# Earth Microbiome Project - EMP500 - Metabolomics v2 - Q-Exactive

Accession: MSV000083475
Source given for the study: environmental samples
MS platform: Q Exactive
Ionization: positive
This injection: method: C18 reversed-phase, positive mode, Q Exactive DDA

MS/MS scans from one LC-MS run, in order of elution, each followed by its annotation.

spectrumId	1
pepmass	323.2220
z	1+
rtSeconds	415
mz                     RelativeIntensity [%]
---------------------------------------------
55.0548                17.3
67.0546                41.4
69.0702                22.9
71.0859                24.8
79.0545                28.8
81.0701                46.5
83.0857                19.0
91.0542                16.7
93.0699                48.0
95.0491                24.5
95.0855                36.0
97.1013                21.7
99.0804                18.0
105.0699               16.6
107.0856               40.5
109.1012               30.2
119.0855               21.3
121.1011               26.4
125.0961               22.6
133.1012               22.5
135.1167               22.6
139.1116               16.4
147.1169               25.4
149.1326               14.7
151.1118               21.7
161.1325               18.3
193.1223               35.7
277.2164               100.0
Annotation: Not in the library, but it fragments like FA 18:3;O offset by +27.9949 = +CO. So [M+H]+ of C19H30O4. The scaffold is a hypothesis.
Peaks: 55.0548 C4H7+ | 67.0546 C5H7+ | 69.0702 C5H9+ | 71.0859 C5H11+ | 79.0545 C6H7+ | 81.0701 C6H9+ | 83.0857 C6H11+ | 91.0542 C7H7+ | 93.0699 C7H9+ | 95.0491 C6H7O+ | 95.0855 C7H11+ | 97.1013 C7H13+ | 99.0804 C6H11O+ | 105.0699 C8H9+ | 107.0856 C8H11+ | 109.1012 C8H13+ | 119.0855 C9H11+ | 125.0961 C8H13O+ | 133.1012 C10H13+ | 135.1167 C10H15+ | 147.1169 C11H15+ | 149.1326 C11H17+ | 151.1118 C10H15O+ | 161.1325 C12H17+ | 193.1223 C12H17O2+ | 277.2164 C18H29O2+ loss of CH2O2

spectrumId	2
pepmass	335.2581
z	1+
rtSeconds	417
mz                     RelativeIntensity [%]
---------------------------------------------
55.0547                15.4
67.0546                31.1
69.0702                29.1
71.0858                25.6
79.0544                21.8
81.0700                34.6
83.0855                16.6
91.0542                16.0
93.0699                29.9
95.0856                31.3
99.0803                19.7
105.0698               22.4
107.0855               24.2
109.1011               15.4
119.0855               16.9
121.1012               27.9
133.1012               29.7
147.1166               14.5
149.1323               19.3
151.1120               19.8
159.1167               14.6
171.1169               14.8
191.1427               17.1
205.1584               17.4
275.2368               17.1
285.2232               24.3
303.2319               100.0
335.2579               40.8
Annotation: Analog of FA 18:4; mass difference +58.0419, +C3H6O. Ion C21H35O3+, neutral C21H34O3. Treat the relationship as a lead only.
Peaks: 55.0547 C4H7+ | 67.0546 C5H7+ | 69.0702 C5H9+ | 71.0858 C5H11+ | 79.0544 C6H7+ | 81.0700 C6H9+ | 83.0855 C6H11+ | 91.0542 C7H7+ | 93.0699 C7H9+ | 95.0856 C7H11+ | 99.0803 C6H11O+ | 105.0698 C8H9+ | 107.0855 C8H11+ | 109.1011 C8H13+ | 119.0855 C9H11+ | 133.1012 C10H13+ | 147.1166 C11H15+ | 149.1323 C11H17+ | 151.1120 C10H15O+ | 171.1169 C13H15+ | 191.1427 C13H19O+ | 205.1584 C14H21O+ | 335.2579 precursor

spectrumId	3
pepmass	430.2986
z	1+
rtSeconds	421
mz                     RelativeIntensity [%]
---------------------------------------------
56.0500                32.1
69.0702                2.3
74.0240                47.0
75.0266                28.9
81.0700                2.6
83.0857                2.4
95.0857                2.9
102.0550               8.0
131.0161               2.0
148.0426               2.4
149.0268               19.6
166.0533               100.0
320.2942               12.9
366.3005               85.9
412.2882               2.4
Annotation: Ion C23H44NO4S+, likely [M+H]+ of C23H43NO4S; structure open. Likely class: Carboxylic acids and derivatives. Confidence 0.99.
Peaks: 56.0500 C3H6N+ | 74.0240 C2H4NO2+ | 75.0266 C3H7S+ | 102.0550 C4H8NO2+ | 149.0268 C5H9O3S+ | 166.0533 C5H12NO3S+ | 320.2942 C21H38NO+ | 366.3005 C22H40NO3+ loss of CH4OS

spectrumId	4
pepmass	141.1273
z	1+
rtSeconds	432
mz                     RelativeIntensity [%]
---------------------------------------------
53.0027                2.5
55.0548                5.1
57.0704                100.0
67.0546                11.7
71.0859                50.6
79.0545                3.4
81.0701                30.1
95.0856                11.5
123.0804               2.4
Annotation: The ion is C9H17O+. Confidence 1.00.
Peaks: 55.0548 C4H7+ loss of C5H10O | 57.0704 C4H9+ loss of C5H8O | 67.0546 C5H7+ loss of C4H10O | 71.0859 C5H11+ loss of C4H6O | 81.0701 C6H9+ loss of C3H8O | 95.0856 C7H11+ loss of C2H6O

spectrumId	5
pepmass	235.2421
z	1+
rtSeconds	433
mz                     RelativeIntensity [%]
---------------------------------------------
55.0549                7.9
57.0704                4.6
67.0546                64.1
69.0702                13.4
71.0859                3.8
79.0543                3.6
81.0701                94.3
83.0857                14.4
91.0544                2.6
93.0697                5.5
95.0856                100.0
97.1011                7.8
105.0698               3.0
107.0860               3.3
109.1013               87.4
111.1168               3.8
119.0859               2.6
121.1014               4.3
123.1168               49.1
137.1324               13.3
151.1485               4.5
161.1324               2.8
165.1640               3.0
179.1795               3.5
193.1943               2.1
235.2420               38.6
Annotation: The ion is C17H31+. Confidence 1.00.
Peaks: 55.0549 C4H7+ | 57.0704 C4H9+ | 67.0546 C5H7+ | 69.0702 C5H9+ | 81.0701 C6H9+ | 83.0857 C6H11+ | 93.0697 C7H9+ | 95.0856 C7H11+ | 97.1011 C7H13+ | 109.1013 C8H13+ | 123.1168 C9H15+ | 137.1324 C10H17+ loss of C7H14 | 151.1485 C11H19+ loss of C6H12 | 235.2420 precursor
Structure candidates, most likely first: heptadeca-8,10-dien-7-ol, CCCCCCC=CC=CC(O)CCCCCC as [M+H-H2O]+: 10% | heptadeca-9,11-dien-8-ol, CCCCCC=CC=CC(O)CCCCCCC as [M+H-H2O]+: 10% | heptadeca-7,9-dien-6-ol, CCCCCCCC=CC=CC(O)CCCCC as [M+H-H2O]+: 10% | 3Z,6Z,9Z-Heptadecatriene, CCC=CCC=CCC=CCCCCCCC as [M+H]+: 8% | none of these: 62%

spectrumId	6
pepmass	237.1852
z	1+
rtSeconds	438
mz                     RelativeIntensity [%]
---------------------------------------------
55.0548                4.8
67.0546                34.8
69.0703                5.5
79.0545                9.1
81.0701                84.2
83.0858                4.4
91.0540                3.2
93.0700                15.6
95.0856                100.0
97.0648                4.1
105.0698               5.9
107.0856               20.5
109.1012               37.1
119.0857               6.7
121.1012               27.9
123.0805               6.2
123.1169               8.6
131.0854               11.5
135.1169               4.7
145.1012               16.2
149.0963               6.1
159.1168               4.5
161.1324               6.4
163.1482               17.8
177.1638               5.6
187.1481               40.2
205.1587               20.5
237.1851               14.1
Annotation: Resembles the [M+H]+ spectrum of FA 18:3 methyl ester (m/z 293.2475); the precursor differs by -C4H8. That gives C15H24O2 ([M+H]+). Reads as C4H8 fewer (shorter chain). The scaffold is a hypothesis.
Peaks: 55.0548 C4H7+ | 67.0546 C5H7+ | 69.0703 C5H9+ | 79.0545 C6H7+ | 81.0701 C6H9+ | 83.0858 C6H11+ | 91.0540 C7H7+ | 93.0700 C7H9+ | 95.0856 C7H11+ | 97.0648 C6H9O+ | 105.0698 C8H9+ | 107.0856 C8H11+ | 109.1012 C8H13+ | 119.0857 C9H11+ | 123.0805 C8H11O+ | 123.1169 C9H15+ | 135.1169 C10H15+ | 149.0963 C10H13O+ loss of C5H12O | 159.1168 C12H15+ loss of C3H10O2 | 161.1324 C12H17+ loss of C3H8O2 | 163.1482 C12H19+ loss of C3H6O2 | 187.1481 C14H19+ loss of CH6O2 | 205.1587 C14H21O+ loss of CH4O | 237.1851 precursor

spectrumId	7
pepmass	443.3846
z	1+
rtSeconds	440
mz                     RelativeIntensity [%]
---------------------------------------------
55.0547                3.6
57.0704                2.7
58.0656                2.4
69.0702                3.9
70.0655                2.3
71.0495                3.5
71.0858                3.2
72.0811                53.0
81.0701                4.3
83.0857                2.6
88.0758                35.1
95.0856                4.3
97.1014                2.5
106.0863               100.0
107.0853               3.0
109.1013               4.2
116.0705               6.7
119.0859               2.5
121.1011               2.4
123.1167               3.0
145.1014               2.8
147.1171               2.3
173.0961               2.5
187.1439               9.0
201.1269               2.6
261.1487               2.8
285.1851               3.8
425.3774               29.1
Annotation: Formula C25H50N2O4 ([M+H]+), rings plus double bonds: 2. No structure assigned.
Peaks: 72.0811 C4H10N+ | 81.0701 C6H9+ | 88.0758 C4H10NO+ | 95.0856 C7H11+ | 106.0863 C4H12NO2+ | 109.1013 C8H13+ | 116.0705 C5H10NO2+ | 187.1439 C9H19N2O2+

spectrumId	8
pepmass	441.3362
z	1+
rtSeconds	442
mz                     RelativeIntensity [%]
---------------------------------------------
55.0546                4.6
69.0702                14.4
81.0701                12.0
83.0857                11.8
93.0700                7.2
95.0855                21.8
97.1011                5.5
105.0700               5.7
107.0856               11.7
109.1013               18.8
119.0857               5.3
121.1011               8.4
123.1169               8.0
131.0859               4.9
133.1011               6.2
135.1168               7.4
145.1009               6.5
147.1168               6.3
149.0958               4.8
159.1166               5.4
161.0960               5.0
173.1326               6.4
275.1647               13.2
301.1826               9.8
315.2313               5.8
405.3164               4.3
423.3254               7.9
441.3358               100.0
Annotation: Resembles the [M+H]+ spectrum of a known compound (C=C(C)C1CCC2(COC(C)=O)CCC3(C)C(CCC4C5(C)CCC(=O)C(C)(C)C5CCC43C)C12, m/z 483.3833); the precursor differs by -C3H6. Likely C29H44O3, observed as [M+H]+. The link is tentative.
Peaks: 55.0546 C4H7+ | 69.0702 C5H9+ | 81.0701 C6H9+ | 83.0857 C6H11+ | 93.0700 C7H9+ | 95.0855 C7H11+ | 105.0700 C8H9+ | 107.0856 C8H11+ | 109.1013 C8H13+ | 119.0857 C9H11+ | 123.1169 C9H15+ | 131.0859 C10H11+ | 133.1011 C10H13+ | 135.1168 C10H15+ | 145.1009 C11H13+ | 147.1168 C11H15+ | 159.1166 C12H15+ | 173.1326 C13H17+ | 423.3254 C29H43O2+ loss of H2O | 441.3358 precursor
